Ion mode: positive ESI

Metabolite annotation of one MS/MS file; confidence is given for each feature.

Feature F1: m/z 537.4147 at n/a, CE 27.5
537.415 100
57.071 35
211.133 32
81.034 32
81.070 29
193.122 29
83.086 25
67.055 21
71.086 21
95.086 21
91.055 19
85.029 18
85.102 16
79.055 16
The ion is C32H57O6+. Class: Glycerolipids. Confidence 0.93.
Peaks:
  57.071 = C4H9+
  67.055 = C5H7+
  71.086 = C5H11+
  79.055 = C6H7+
  81.034 = C5H5O+
  81.070 = C6H9+
  83.086 = C6H11+
  85.029 = C4H5O2+
  85.102 = C6H13+
  91.055 = C7H7+
  95.086 = C7H11+
  193.122 = C12H17O2+
  211.133 = C12H19O3+
  537.415 = C32H57O6+ precursor

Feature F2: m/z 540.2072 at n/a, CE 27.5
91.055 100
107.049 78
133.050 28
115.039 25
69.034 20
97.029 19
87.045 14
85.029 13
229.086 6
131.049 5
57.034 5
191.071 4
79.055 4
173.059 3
Ion C25H34NO12+, likely [M+NH4]+ of C25H30O12; structure open. Class: Benzene and substituted derivatives. Confidence 0.98.
Peaks:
  57.034 = C3H5O+
  69.034 = C4H5O+
  79.055 = C6H7+
  85.029 = C4H5O2+
  87.045 = C4H7O2+
  91.055 = C7H7+
  97.029 = C5H5O2+
  107.049 = C7H7O+
  115.039 = C5H7O3+
  131.049 = C9H7O+
  133.050 = C5H9O4+
  191.071 = C11H11O3+
  229.086 = C14H13O3+

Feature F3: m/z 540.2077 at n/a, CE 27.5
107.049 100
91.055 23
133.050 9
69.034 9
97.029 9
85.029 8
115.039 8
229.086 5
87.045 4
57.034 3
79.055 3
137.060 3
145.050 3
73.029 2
Ion C25H34NO12+, likely [M+NH4]+ of C25H30O12; structure open. Class: Benzene and substituted derivatives. Confidence 0.96.
Peaks:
  69.034 = C4H5O+
  85.029 = C4H5O2+
  87.045 = C4H7O2+
  91.055 = C7H7+
  97.029 = C5H5O2+
  107.049 = C7H7O+
  115.039 = C5H7O3+
  133.050 = C5H9O4+
  229.086 = C14H13O3+
Candidates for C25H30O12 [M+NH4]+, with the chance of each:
  O=C(OCc1ccccc1OC1OC(COC2OCC(O)(CO)C2O)C(O)C(O)C1O)c1ccccc1 (in silico) 12%
  something else 88%

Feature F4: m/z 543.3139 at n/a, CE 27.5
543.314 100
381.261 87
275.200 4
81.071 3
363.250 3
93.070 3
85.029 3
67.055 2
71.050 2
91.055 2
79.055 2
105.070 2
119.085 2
Ion C26H48NaO10+, likely [M+Na]+ of C26H48O10; structure open. Confidence 0.97.
Peaks:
  275.200 = C18H27O2+
  381.261 = C20H38NaO5+
  543.314 = C26H48NaO10+ precursor

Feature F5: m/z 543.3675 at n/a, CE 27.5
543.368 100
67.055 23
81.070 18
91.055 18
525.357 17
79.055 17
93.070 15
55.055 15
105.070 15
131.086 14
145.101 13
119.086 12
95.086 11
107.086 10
The ion is C33H51O6+. Confidence 0.98.
Peaks:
  55.055 = C4H7+
  67.055 = C5H7+
  79.055 = C6H7+
  81.070 = C6H9+
  91.055 = C7H7+
  93.070 = C7H9+
  95.086 = C7H11+
  105.070 = C8H9+
  107.086 = C8H11+
  119.086 = C9H11+
  131.086 = C10H11+
  145.101 = C11H13+
  525.357 = C33H49O5+ loss of H2O
  543.368 = C33H51O6+ precursor

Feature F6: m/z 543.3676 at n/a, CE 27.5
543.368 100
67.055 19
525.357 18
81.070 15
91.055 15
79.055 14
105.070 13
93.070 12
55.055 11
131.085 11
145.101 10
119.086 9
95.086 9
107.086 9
The ion is C33H51O6+. Confidence 0.98.
Peaks:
  55.055 = C4H7+
  67.055 = C5H7+
  79.055 = C6H7+
  81.070 = C6H9+
  91.055 = C7H7+
  93.070 = C7H9+
  95.086 = C7H11+
  105.070 = C8H9+
  107.086 = C8H11+
  119.086 = C9H11+
  131.085 = C10H11+
  145.101 = C11H13+
  525.357 = C33H49O5+ loss of H2O
  543.368 = C33H51O6+ precursor

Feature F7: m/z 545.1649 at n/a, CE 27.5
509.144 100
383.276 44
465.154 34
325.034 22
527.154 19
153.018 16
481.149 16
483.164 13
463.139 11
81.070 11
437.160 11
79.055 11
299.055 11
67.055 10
The ion is C27H29O12+. Confidence 0.99.
Peaks:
  67.055 = C5H7+
  79.055 = C6H7+
  81.070 = C6H9+
  153.018 = C7H5O4+
  299.055 = C16H11O6+
  325.034 = C17H9O7+
  437.160 = C25H25O7+
  463.139 = C26H23O8+ loss of CH6O4
  465.154 = C26H25O8+ loss of CH4O4
  481.149 = C26H25O9+ loss of CH2O2 + H2O
  483.164 = C26H27O9+ loss of CH2O3
  509.144 = C27H25O10+ loss of 2 H2O
  527.154 = C27H27O11+ loss of H2O

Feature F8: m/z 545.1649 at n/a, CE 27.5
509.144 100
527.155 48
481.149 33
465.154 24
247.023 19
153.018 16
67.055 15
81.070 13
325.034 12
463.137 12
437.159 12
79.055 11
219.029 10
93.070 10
The ion is C27H29O12+. Confidence 0.99.
Peaks:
  67.055 = C5H7+
  79.055 = C6H7+
  81.070 = C6H9+
  93.070 = C7H9+
  153.018 = C7H5O4+
  219.029 = C11H7O5+
  247.023 = C12H7O6+
  325.034 = C17H9O7+
  437.159 = C25H25O7+
  463.137 = C26H23O8+ loss of CH6O4
  465.154 = C26H25O8+ loss of CH4O4
  481.149 = C26H25O9+ loss of CH2O2 + H2O
  509.144 = C27H25O10+ loss of 2 H2O
  527.155 = C27H27O11+ loss of H2O

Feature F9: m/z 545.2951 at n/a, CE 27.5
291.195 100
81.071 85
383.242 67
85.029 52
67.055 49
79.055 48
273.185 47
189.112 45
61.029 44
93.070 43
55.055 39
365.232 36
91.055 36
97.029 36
The ion is C27H45O11+. Confidence 0.96.
Peaks:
  55.055 = C4H7+
  61.029 = C2H5O2+
  67.055 = C5H7+
  79.055 = C6H7+
  81.071 = C6H9+
  85.029 = C4H5O2+
  91.055 = C7H7+
  93.070 = C7H9+
  97.029 = C5H5O2+
  189.112 = C9H17O4+
  273.185 = C18H25O2+
  291.195 = C18H27O3+
  365.232 = C21H33O5+
  383.242 = C21H35O6+

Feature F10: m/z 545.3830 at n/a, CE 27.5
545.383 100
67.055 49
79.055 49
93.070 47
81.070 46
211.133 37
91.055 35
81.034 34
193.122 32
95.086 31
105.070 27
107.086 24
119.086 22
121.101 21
The ion is C33H53O6+. Confidence 0.94.
Peaks:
  67.055 = C5H7+
  79.055 = C6H7+
  81.034 = C5H5O+
  81.070 = C6H9+
  91.055 = C7H7+
  93.070 = C7H9+
  95.086 = C7H11+
  105.070 = C8H9+
  107.086 = C8H11+
  119.086 = C9H11+
  121.101 = C9H13+
  193.122 = C12H17O2+
  211.133 = C12H19O3+
  545.383 = C33H53O6+ precursor

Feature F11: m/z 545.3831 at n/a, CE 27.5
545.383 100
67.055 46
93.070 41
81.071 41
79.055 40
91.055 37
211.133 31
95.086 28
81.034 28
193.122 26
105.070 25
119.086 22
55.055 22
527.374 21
The ion is C33H53O6+. Confidence 0.94.
Peaks:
  55.055 = C4H7+
  67.055 = C5H7+
  79.055 = C6H7+
  81.034 = C5H5O+
  81.071 = C6H9+
  91.055 = C7H7+
  93.070 = C7H9+
  95.086 = C7H11+
  105.070 = C8H9+
  119.086 = C9H11+
  193.122 = C12H17O2+
  211.133 = C12H19O3+
  527.374 = C33H51O5+ loss of H2O
  545.383 = C33H53O6+ precursor

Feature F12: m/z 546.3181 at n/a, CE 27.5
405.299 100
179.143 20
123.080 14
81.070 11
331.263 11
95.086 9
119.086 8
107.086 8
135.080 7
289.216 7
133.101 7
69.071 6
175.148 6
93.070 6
The ion is C27H49NO8P+. Confidence 0.96.
Peaks:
  69.071 = C5H9+
  81.070 = C6H9+
  93.070 = C7H9+
  95.086 = C7H11+
  107.086 = C8H11+
  119.086 = C9H11+
  123.080 = C8H11O+
  133.101 = C10H13+
  135.080 = C9H11O+
  175.148 = C13H19+
  179.143 = C12H19O+
  289.216 = C19H29O2+
  331.263 = C22H35O2+
  405.299 = C25H41O4+

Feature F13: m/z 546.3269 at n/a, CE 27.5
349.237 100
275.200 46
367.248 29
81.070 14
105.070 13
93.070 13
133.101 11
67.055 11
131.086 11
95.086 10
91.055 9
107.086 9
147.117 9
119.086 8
Ion C27H48NO10+, likely [M+NH4]+ of C27H44O10; structure open. Class: Fatty Acyls. Confidence 0.99.
Peaks:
  67.055 = C5H7+
  81.070 = C6H9+
  91.055 = C7H7+
  93.070 = C7H9+
  95.086 = C7H11+
  105.070 = C8H9+
  107.086 = C8H11+
  119.086 = C9H11+
  131.086 = C10H11+
  133.101 = C10H13+
  147.117 = C11H15+
  275.200 = C18H27O2+
  349.237 = C21H33O4+
  367.248 = C21H35O5+

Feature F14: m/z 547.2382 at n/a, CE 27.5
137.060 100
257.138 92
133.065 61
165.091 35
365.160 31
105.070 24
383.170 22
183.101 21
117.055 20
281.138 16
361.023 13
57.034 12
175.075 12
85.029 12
Best ion formula, uncertain: C25H39O13+. Confidence 0.80.
Peaks:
  57.034 = C3H5O+
  85.029 = C4H5O2+
  105.070 = C8H9+
  117.055 = C5H9O3+
  133.065 = C9H9O+
  137.060 = C8H9O2+
  165.091 = C10H13O2+
  175.075 = C11H11O2+
  183.101 = C10H15O3+
  257.138 = C13H21O5+
  281.138 = C15H21O5+
  365.160 = C19H25O7+
  383.170 = C19H27O8+

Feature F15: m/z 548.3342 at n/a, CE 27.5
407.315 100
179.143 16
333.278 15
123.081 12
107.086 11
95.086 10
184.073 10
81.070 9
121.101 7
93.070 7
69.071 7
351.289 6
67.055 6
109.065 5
The ion is C27H51NO8P+. Class: Glycerophospholipids. Confidence 1.00.
Peaks:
  67.055 = C5H7+
  69.071 = C5H9+
  81.070 = C6H9+
  93.070 = C7H9+
  95.086 = C7H11+
  107.086 = C8H11+
  109.065 = C7H9O+
  121.101 = C9H13+
  123.081 = C8H11O+
  179.143 = C12H19O+
  184.073 = C5H15NO4P+
  333.278 = C22H37O2+
  351.289 = C22H39O3+
  407.315 = C25H43O4+

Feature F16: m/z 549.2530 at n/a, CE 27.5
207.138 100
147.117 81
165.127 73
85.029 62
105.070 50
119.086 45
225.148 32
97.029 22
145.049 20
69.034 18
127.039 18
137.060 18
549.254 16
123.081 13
The ion is C25H41O13+. Confidence 1.00.
Peaks:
  69.034 = C4H5O+
  85.029 = C4H5O2+
  97.029 = C5H5O2+
  105.070 = C8H9+
  119.086 = C9H11+
  123.081 = C8H11O+
  127.039 = C6H7O3+
  137.060 = C8H9O2+
  145.049 = C6H9O4+
  147.117 = C11H15+
  165.127 = C11H17O+
  207.138 = C13H19O2+
  225.148 = C13H21O3+
  549.254 = C25H41O13+ precursor

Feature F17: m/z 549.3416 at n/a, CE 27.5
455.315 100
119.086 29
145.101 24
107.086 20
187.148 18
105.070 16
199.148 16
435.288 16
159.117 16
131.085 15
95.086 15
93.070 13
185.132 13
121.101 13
Ion C31H49O8+, likely [M+H]+ of C31H48O8; structure open. Confidence 0.93.
Peaks:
  93.070 = C7H9+
  95.086 = C7H11+
  105.070 = C8H9+
  107.086 = C8H11+
  119.086 = C9H11+
  121.101 = C9H13+
  131.085 = C10H11+
  145.101 = C11H13+
  159.117 = C12H15+
  185.132 = C14H17+
  187.148 = C14H19+
  199.148 = C15H19+
  435.288 = C29H39O3+
  455.315 = C29H43O4+ loss of C2H6O4

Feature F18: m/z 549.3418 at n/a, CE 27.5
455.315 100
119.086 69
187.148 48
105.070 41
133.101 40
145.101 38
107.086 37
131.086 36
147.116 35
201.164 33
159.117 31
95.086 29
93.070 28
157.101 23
Ion C31H49O8+, likely [M+H]+ of C31H48O8; structure open. Confidence 0.94.
Peaks:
  93.070 = C7H9+
  95.086 = C7H11+
  105.070 = C8H9+
  107.086 = C8H11+
  119.086 = C9H11+
  131.086 = C10H11+
  133.101 = C10H13+
  145.101 = C11H13+
  147.116 = C11H15+
  157.101 = C12H13+
  159.117 = C12H15+
  187.148 = C14H19+
  201.164 = C15H21+
  455.315 = C29H43O4+ loss of C2H6O4

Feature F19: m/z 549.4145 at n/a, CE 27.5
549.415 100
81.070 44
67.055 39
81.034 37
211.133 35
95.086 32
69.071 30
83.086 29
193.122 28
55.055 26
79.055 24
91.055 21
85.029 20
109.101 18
The ion is C33H57O6+. Confidence 0.98.
Peaks:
  55.055 = C4H7+
  67.055 = C5H7+
  69.071 = C5H9+
  79.055 = C6H7+
  81.034 = C5H5O+
  81.070 = C6H9+
  83.086 = C6H11+
  85.029 = C4H5O2+
  91.055 = C7H7+
  95.086 = C7H11+
  109.101 = C8H13+
  193.122 = C12H17O2+
  211.133 = C12H19O3+
  549.415 = C33H57O6+ precursor

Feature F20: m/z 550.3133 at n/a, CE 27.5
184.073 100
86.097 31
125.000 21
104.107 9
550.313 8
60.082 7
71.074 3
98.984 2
The ion is C26H49NO9P+. Confidence 0.93.
Peaks:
  60.082 = C3H10N+
  86.097 = C5H12N+
  104.107 = C5H14NO+
  125.000 = C2H6O4P+
  184.073 = C5H15NO4P+
  550.313 = C26H49NO9P+ precursor

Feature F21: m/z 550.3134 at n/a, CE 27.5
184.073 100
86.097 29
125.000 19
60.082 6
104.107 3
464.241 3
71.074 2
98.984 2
The ion is C26H49NO9P+. Class: Glycerophospholipids. Confidence 0.93.
Peaks:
  60.082 = C3H10N+
  86.097 = C5H12N+
  125.000 = C2H6O4P+
  184.073 = C5H15NO4P+

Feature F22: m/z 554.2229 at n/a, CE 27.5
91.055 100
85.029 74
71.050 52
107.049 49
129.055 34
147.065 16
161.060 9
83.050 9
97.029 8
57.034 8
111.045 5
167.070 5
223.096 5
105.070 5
Ion C26H36NO12+, likely [M+NH4]+ of C26H32O12; structure open. Class: Organooxygen compounds. Confidence 0.99.
Peaks:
  57.034 = C3H5O+
  71.050 = C4H7O+
  83.050 = C5H7O+
  85.029 = C4H5O2+
  91.055 = C7H7+
  97.029 = C5H5O2+
  105.070 = C8H9+
  107.049 = C7H7O+
  111.045 = C6H7O2+
  129.055 = C6H9O3+
  147.065 = C6H11O4+
  161.060 = C10H9O2+
  167.070 = C9H11O3+
  223.096 = C12H15O4+

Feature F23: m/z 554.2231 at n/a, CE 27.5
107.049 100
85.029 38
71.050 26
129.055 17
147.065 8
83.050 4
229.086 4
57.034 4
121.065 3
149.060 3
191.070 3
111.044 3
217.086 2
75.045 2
Ion C26H36NO12+, likely [M+NH4]+ of C26H32O12; structure open. Confidence 0.98.
Peaks:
  57.034 = C3H5O+
  71.050 = C4H7O+
  83.050 = C5H7O+
  85.029 = C4H5O2+
  107.049 = C7H7O+
  129.055 = C6H9O3+
  147.065 = C6H11O4+
  229.086 = C14H13O3+

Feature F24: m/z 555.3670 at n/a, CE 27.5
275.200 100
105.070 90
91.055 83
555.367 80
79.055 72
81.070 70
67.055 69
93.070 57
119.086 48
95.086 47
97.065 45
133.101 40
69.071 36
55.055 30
The ion is C34H51O6+. Confidence 0.98.
Peaks:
  55.055 = C4H7+
  67.055 = C5H7+
  69.071 = C5H9+
  79.055 = C6H7+
  81.070 = C6H9+
  91.055 = C7H7+
  93.070 = C7H9+
  95.086 = C7H11+
  97.065 = C6H9O+
  105.070 = C8H9+
  119.086 = C9H11+
  133.101 = C10H13+
  275.200 = C18H27O2+
  555.367 = C34H51O6+ precursor

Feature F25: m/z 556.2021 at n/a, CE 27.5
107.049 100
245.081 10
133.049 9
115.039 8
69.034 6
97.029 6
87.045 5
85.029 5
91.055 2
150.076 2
Ion C25H34NO13+, likely [M+NH4]+ of C25H30O13; structure open. Confidence 0.99.
Peaks:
  69.034 = C4H5O+
  85.029 = C4H5O2+
  87.045 = C4H7O2+
  97.029 = C5H5O2+
  107.049 = C7H7O+
  115.039 = C5H7O3+
  133.049 = C5H9O4+
  245.081 = C14H13O4+

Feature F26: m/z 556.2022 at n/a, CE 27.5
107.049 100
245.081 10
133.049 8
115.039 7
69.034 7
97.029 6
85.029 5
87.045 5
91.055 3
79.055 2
Ion C25H34NO13+, likely [M+NH4]+ of C25H30O13; structure open. Confidence 0.99.
Peaks:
  69.034 = C4H5O+
  85.029 = C4H5O2+
  87.045 = C4H7O2+
  97.029 = C5H5O2+
  107.049 = C7H7O+
  115.039 = C5H7O3+
  133.049 = C5H9O4+
  245.081 = C14H13O4+

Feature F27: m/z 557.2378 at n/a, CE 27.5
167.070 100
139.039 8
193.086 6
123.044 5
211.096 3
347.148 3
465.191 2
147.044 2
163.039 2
Best ion formula, uncertain: C30H37O10+. Confidence 0.80.
Peaks:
  123.044 = C7H7O2+
  139.039 = C7H7O3+
  167.070 = C9H11O3+
  193.086 = C11H13O3+

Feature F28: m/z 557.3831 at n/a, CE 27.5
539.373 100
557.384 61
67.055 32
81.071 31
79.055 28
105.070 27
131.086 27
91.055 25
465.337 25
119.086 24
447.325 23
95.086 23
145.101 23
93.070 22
The ion is C34H53O6+. Confidence 1.00.
Peaks:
  67.055 = C5H7+
  79.055 = C6H7+
  81.071 = C6H9+
  91.055 = C7H7+
  93.070 = C7H9+
  95.086 = C7H11+
  105.070 = C8H9+
  119.086 = C9H11+
  131.086 = C10H11+
  145.101 = C11H13+
  447.325 = C31H43O2+
  465.337 = C31H45O3+ loss of C3H8O3
  539.373 = C34H51O5+ loss of H2O
  557.384 = C34H53O6+ precursor

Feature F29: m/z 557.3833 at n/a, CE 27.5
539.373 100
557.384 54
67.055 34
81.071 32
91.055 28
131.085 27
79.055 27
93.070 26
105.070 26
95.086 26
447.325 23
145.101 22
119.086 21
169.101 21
The ion is C34H53O6+. Confidence 1.00.
Peaks:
  67.055 = C5H7+
  79.055 = C6H7+
  81.071 = C6H9+
  91.055 = C7H7+
  93.070 = C7H9+
  95.086 = C7H11+
  105.070 = C8H9+
  119.086 = C9H11+
  131.085 = C10H11+
  145.101 = C11H13+
  169.101 = C13H13+
  447.325 = C31H43O2+
  539.373 = C34H51O5+ loss of H2O
  557.384 = C34H53O6+ precursor

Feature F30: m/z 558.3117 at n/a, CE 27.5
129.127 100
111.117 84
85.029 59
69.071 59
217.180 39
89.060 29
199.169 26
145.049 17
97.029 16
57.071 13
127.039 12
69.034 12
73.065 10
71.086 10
Ion C24H48NO13+, likely [M+NH4]+ of C24H44O13; structure open. Class: Fatty Acyls. Confidence 0.99.
Peaks:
  57.071 = C4H9+
  69.034 = C4H5O+
  69.071 = C5H9+
  71.086 = C5H11+
  73.065 = C4H9O+
  85.029 = C4H5O2+
  89.060 = C4H9O2+
  97.029 = C5H5O2+
  111.117 = C8H15+
  127.039 = C6H7O3+
  129.127 = C8H17O+
  145.049 = C6H9O4+
  199.169 = C12H23O2+
  217.180 = C12H25O3+
